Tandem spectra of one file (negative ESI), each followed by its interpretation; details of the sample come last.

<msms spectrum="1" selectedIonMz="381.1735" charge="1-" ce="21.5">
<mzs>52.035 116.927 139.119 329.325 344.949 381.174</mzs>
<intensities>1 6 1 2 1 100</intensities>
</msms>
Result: No annotation. RT = 6.2 min

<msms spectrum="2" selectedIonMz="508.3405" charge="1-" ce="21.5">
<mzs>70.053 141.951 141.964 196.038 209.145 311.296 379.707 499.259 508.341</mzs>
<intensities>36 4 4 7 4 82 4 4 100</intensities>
<annotation>"" "" "" "C5H11NO5P-" "" "C20H39O2-" "" "" "precursor"</annotation>
</msms>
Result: [M-H]- of LPE 20:0, C25H52NO7P (rule-based lipid annotation). Branching and the place of the chain on the backbone are not determined. RT = 6.4 min

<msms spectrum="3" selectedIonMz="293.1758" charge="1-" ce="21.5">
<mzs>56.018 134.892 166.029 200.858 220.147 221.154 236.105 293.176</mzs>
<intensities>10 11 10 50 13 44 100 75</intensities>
<annotation>"" "" "" "" "C14H20O2-•" "C14H21O2-" "C13H16O4-•" "precursor"</annotation>
</msms>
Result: Likely formula C17H26O4 ([M-H]-, ion C17H25O4-). RT = 6.4 min.
Ranked candidates for C17H26O4 [M-H]-: CC(C)(C)C1=CC(O)(CCC(=O)O)C=C(C(C)(C)C)C1=O: 0.35; CCOC(=O)C1=CC(O)(C(C)(C)C)C(=O)C(C(C)(C)C)=C1: 0.04; (3,5-ditert-butyl-4-hydroxyphenyl) 3-hydroxypropanoate, CC(C)(C)c1cc(OC(=O)CCO)cc(C(C)(C)C)c1O: 0.04; none of these: 0.57

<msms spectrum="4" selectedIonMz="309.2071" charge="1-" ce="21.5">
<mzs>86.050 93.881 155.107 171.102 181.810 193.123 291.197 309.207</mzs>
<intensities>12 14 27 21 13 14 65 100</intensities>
<annotation>"" "" "" "C9H15O3-" "" "C12H17O2-" "C18H27O3-" "precursor"</annotation>
</msms>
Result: Likely formula C18H30O4 ([M-H]-, ion C18H29O4-). RT = 6.8 min

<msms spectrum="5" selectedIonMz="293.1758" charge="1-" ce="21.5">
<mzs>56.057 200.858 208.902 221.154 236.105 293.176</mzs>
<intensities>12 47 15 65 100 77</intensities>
<annotation>"" "" "" "C14H21O2-" "C13H16O4-•" "precursor"</annotation>
</msms>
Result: The ion is C17H25O4-. RT = 6.8 min

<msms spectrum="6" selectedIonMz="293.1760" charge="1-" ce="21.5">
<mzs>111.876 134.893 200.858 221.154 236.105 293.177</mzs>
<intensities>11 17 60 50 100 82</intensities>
<annotation>"" "" "" "C14H21O2-" "C13H16O4-•" "precursor"</annotation>
</msms>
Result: The ion is C17H25O4-. RT = 7.2 min

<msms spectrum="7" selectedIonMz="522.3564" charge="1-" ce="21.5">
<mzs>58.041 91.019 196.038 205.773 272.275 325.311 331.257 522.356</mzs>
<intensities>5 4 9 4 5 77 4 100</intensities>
<annotation>"" "" "C5H11NO5P-" "" "" "C21H41O2-" "" "precursor"</annotation>
</msms>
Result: Level 3: LPE 21:0 | C26H54NO7P | [M-H]-. The spectrum gives chain length, not branching or attachment site. RT = 7.6 min

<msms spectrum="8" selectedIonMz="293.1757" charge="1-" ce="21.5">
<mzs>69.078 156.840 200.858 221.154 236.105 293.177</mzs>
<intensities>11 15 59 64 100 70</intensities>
<annotation>"" "" "" "C14H21O2-" "C13H16O4-•" "precursor"</annotation>
</msms>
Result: The ion is C17H25O4-. RT = 7.8 min

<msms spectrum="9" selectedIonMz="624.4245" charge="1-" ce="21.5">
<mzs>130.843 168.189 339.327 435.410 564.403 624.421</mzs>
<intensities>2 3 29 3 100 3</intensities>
<annotation>"" "" "C22H43O2-" "" "C29H59NO7P-" "precursor"</annotation>
</msms>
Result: Level 3: LPC 22:0 | C30H62NO7P | [M+HCOO]-. Branching and the place of the chain on the backbone are not determined. RT = 8.2 min

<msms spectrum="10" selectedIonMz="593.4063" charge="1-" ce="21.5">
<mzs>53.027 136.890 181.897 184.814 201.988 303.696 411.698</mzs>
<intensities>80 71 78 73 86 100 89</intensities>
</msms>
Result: No confident match or formula. RT = 8.2 min

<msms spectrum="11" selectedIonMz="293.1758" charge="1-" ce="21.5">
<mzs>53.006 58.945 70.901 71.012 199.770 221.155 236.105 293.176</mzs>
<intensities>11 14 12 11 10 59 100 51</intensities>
<annotation>"" "" "" "" "" "C14H21O2-" "C13H16O4-•" "precursor"</annotation>
</msms>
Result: Likely formula C17H26O4 ([M-H]-, ion C17H25O4-). RT = 8.5 min.
Ranked candidates for C17H26O4 [M-H]-: CC(C)(C)C1=CC(O)(CCC(=O)O)C=C(C(C)(C)C)C1=O: 0.36; CCOC(=O)C1=CC(O)(C(C)(C)C)C(=O)C(C(C)(C)C)=C1: 0.04; (3,5-ditert-butyl-4-hydroxyphenyl) 3-hydroxypropanoate, CC(C)(C)c1cc(OC(=O)CCO)cc(C(C)(C)C)c1O: 0.04; none of these: 0.56

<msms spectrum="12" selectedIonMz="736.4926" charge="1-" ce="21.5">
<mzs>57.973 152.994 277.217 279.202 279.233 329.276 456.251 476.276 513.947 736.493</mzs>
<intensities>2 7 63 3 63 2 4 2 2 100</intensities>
<annotation>"" "" "C18H29O2-" "" "C18H31O2-" "" "C23H39NO6P-" "" "" "precursor"</annotation>
</msms>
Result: Likely formula C41H72NO8P ([M-H]-, ion C41H71NO8P-). Class: Glycerophospholipids. RT = 8.6 min

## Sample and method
Organism: Solanum lycopersicum
Instrument: Thermo Q Exactive Plus Orbitrap
Treatment: control (no waterlogging)
Material: roots
Method: C30 reversed phase, negative mode
Extract: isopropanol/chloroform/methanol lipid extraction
Strain: Moneymaker
Data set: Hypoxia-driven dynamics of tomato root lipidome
